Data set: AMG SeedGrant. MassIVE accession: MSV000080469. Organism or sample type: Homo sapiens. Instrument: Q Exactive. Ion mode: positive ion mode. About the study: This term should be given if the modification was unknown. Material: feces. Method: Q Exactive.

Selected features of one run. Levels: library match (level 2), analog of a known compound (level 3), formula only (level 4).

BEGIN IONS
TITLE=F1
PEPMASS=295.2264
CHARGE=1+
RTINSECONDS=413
81.0704 7 C6H9+
93.0703 9 C7H9+
107.0858 7 C8H11+
135.1168 7 C10H15+
149.1326 7 C11H17+
151.1116 22 C10H15O+
161.1321 9 C12H17+
179.1428 10 C12H19O+
241.1948 7 C18H25+ loss of 3 H2O
277.2159 100 C18H29O2+ loss of H2O
END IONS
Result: FA 18:3;O, C18H30O3, [M+H]+ (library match). Compound class: fatty acid.

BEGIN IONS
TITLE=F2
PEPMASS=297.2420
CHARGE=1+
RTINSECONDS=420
81.0704 21 C6H9+
95.0859 25 C7H11+
109.1014 16 C8H13+
121.1013 9 C9H13+
123.1170 9 C9H15+
125.0962 13 C8H13O+
135.1168 8 C10H15+
251.2367 11
261.2211 10 C18H29O+ loss of 2 H2O
279.2315 100 C18H31O2+ loss of H2O
END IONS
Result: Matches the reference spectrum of FA 18:2;O: C18H32O3, ion [M+H]+.

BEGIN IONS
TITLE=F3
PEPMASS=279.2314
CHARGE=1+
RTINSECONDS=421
81.0704 38 C6H9+
95.0859 44 C7H11+
109.1014 29 C8H13+
121.1014 18 C9H13+
125.0962 27
135.1168 17 C10H15+
149.0232 35
251.2367 14
261.2209 16 C18H29O+ loss of H2O
279.2314 100 precursor
END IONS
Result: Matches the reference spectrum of FA 18:3: C18H30O2, ion [M+H]+. Possibly an in-source product of F2.

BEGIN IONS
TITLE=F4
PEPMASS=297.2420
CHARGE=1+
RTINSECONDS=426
81.0704 20 C6H9+
95.0859 22 C7H11+
109.1014 17 C8H13+
125.0961 11 C8H13O+
135.1167 14 C10H15+
183.1378 70
251.2365 20
261.2209 26 C18H29O+ loss of 2 H2O
279.2314 100 C18H31O2+ loss of H2O
297.2419 22 precursor
END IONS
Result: Tentative: FA 18:2;O (C18H32O3, [M+H]+).

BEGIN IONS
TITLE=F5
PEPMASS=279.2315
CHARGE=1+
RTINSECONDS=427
81.0704 30 C6H9+
95.0859 36 C7H11+
109.1014 21 C8H13+
123.1169 14 C9H15+
135.1168 18 C10H15+
137.1324 12 C10H17+
153.1272 27 C10H17O+
243.2103 12 C18H27+ loss of 2 H2O
261.2209 25 C18H29O+ loss of H2O
279.2314 100 precursor
END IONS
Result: Level 3: C18H30O2 | [M+H]+ | FA 18:3 or isomer. Possibly an in-source product of F4.

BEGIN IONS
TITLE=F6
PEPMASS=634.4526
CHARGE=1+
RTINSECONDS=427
85.1017 17 C6H13+
87.0445 18 C4H7O2+
89.0601 93 C4H9O2+
133.0859 99 C6H13O3+
177.1120 40 C8H17O4+
247.2054 25 C17H27O+
291.2314 49 C19H31O2+
335.2574 19 C21H35O3+
617.4250 86 C33H61O10+ loss of NH3
634.4520 100 precursor
END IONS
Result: Formula C33H60O10, ion [M+NH4]+. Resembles Nonoxynol-9 (CCCCCCCCCc1ccc(OCCOCCOCCOCCOCCOCCOCCOCCOCCO)cc1) but not peak for peak; possibly an isomer. Belongs to Phenol ethers.

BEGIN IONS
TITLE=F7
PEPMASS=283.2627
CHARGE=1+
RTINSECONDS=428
81.0704 40
83.0861 36
85.1017 53
95.0860 38 C7H11+
97.1016 46 C7H13+
121.1013 36 C9H13+
135.1169 53 C10H15+
149.1323 46 C11H17+
247.2417 100 C18H31+ loss of 2 H2O
265.2521 75 C18H33O+ loss of H2O
END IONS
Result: Level 3: C18H34O2 | [M+H]+ | FA 18:1 or isomer.

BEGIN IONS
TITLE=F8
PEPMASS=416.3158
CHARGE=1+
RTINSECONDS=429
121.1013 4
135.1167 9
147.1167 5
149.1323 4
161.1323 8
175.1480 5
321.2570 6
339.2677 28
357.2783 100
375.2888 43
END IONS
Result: Unassigned.

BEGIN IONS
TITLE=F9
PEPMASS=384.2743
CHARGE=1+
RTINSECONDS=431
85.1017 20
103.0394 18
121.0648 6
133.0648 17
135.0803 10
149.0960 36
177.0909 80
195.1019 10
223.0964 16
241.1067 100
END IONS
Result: No annotation.

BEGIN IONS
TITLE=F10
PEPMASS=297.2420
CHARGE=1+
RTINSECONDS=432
81.0704 18 C6H9+
95.0859 22 C7H11+
109.1015 15 C8H13+
135.1168 16 C10H15+
153.1273 18 C10H17O+
183.1380 29
233.2263 17 C17H29+ loss of CH2O2 + H2O
261.2210 25 C18H29O+ loss of 2 H2O
279.2316 100 C18H31O2+ loss of H2O
297.2422 15 precursor
END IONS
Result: [M+H]+ of C18H32O3. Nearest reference: FA 18:2;O; the fit is partial.

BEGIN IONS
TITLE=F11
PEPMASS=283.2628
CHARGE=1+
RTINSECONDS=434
81.0704 40
83.0860 45
85.1017 38
95.0860 41 C7H11+
97.1016 45 C7H13+
135.1167 52 C10H15+
149.1325 46 C11H17+
163.1479 41
247.2417 100 C18H31+ loss of 2 H2O
265.2523 72 C18H33O+ loss of H2O
END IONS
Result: C18H34O2, [M+H]+: FA 18:1 or an isomer (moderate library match). The chain is known only by its carbons and double bonds.

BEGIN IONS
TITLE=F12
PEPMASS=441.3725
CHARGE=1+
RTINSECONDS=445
95.0859 37 C7H11+
109.1014 27 C8H13+
135.1167 24 C10H15+
163.1478 30 C12H19+
203.1791 42 C15H23+
215.1791 25 C16H23+
217.1947 26 C16H25+
247.2051 27
423.3618 100 C30H47O+ loss of H2O
441.3728 90 precursor
END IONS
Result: [M+H-2H2O]+ of C30H52O4. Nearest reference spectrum Protopanaxatriol, C1CC2(C)C(C(O)CC3C4(C)CCC(O)C(C)(C)C4C(O)CC32C)C1C(C)(O)CCC=C(C)C; the fit is partial, so an isomer is as likely.

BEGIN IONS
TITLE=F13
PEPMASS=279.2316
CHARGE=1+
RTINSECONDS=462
81.0704 57 C6H9+
95.0859 71 C7H11+
109.1014 53 C8H13+
123.1169 43 C9H15+
137.1324 19 C10H17+
149.0232 40
173.1323 8
243.2101 9
261.2208 12 C18H29O+ loss of H2O
279.2314 100 precursor
END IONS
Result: Level 3: C18H30O2 | [M+H]+ | FA 18:3 or isomer.

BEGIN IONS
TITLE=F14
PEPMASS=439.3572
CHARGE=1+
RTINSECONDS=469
81.0704 37 C6H9+
95.0859 69 C7H11+
109.1014 61 C8H13+
123.1169 67 C9H15+
137.1324 100 C10H17+
151.1486 17 C11H19+
179.1792 44 C13H23+
215.1795 17 C16H23+
259.1692 36 C17H23O2+
393.3513 85 C29H45+ loss of CH2O2
END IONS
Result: Betulinic Acid, C30H48O3, [M+H-H2O]+, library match (level 2). SMILES C=C(C)C1CCC2(C(=O)O)CCC3(C)C(CCC4C5(C)CCC(O)C(C)(C)C5CCC43C)C12. Class: Prenol lipids.

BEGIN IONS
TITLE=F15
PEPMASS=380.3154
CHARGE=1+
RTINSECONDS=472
95.0860 2 C7H11+
109.1018 4 C8H13+
118.0865 100 C5H12NO2+
245.2258 6
263.2365 2
334.3114 16 C22H40NO+ loss of CH2O2
380.3159 24 precursor
END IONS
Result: C23H41NO3, seen as [M+H]+: FA 18:2 amide of valine. Class: N-acyl amide.

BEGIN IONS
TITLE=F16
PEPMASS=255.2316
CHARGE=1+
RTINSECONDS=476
81.0704 30 C6H9+
83.0860 39 C6H11+
95.0859 38 C7H11+
97.1016 40 C7H13+
121.1012 37 C9H13+
135.1167 50 C10H15+
149.1324 47
163.1477 37
219.2104 100 C16H27+ loss of 2 H2O
237.2208 62 C16H29O+ loss of H2O
END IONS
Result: Putatively 16-hydroxypalmitic acid (C16H32O3, [M+H-H2O]+): O=C(O)CCCCCCCCCCCCCCCO Lipid shorthand: FA 16:0;O. Chain isomers are possible. Belongs to Lipids and lipid-like molecules / Fatty Acyls.

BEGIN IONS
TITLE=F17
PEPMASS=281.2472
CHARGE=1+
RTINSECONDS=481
81.0704 21 C6H9+
83.0860 50 C6H11+
95.0859 26 C7H11+
97.1015 67 C7H13+
109.1014 21 C8H13+
111.1171 43 C8H15+
147.1167 21 C11H15+
161.1324 22
245.2260 95 C18H29+ loss of 2 H2O
263.2365 100 C18H31O+ loss of H2O
END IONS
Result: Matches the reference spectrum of FA 18:2: C18H32O2, ion [M+H]+. Class: fatty acid.

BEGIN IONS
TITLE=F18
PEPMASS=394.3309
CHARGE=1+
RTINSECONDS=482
81.0704 3 C6H9+
86.0969 69 C5H12N+
95.0860 3 C7H11+
132.1019 100 C6H14NO2+
245.2258 4 C18H29+
263.2372 2 C18H31O+
348.3254 15 C23H42NO+ loss of CH2O2
376.3206 2
394.3307 20 precursor
END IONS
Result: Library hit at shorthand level: FA 18:2 amide of leucine | C24H43NO3 | [M+H]+. Double-bond position and branching are not determined. (N-acyl amide)

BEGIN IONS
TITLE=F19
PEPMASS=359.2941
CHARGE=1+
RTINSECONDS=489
95.0859 14 C7H11+
109.1014 12 C8H13+
135.1168 24 C10H15+
149.1325 21 C11H17+
153.1273 12
163.1477 14 C12H19+
195.1379 20 C12H19O2+
323.2725 12 C24H35+ loss of 2 H2O
341.2828 14 C24H37O+ loss of H2O
359.2940 100 precursor
END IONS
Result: Putatively Lithocholic acid (C24H40O3, [M+H-H2O]+): CC12CCC3C(CCC4CC(O)CCC43C)C1CCC2C(C)CCC(=O)O. Class: Lipids and lipid-like molecules / Steroids and steroid derivatives.

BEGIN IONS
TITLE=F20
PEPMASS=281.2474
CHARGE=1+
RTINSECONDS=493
81.0705 31 C6H9+
83.0861 49 C6H11+
95.0859 30 C7H11+
97.1016 68 C7H13+
109.1015 27 C8H13+
111.1171 44 C8H15+
149.1325 25 C11H17+
161.1323 26
245.2262 100 C18H29+ loss of 2 H2O
263.2365 87 C18H31O+ loss of H2O
END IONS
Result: FA 18:2, C18H32O2, [M+H]+ (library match). (fatty acid)
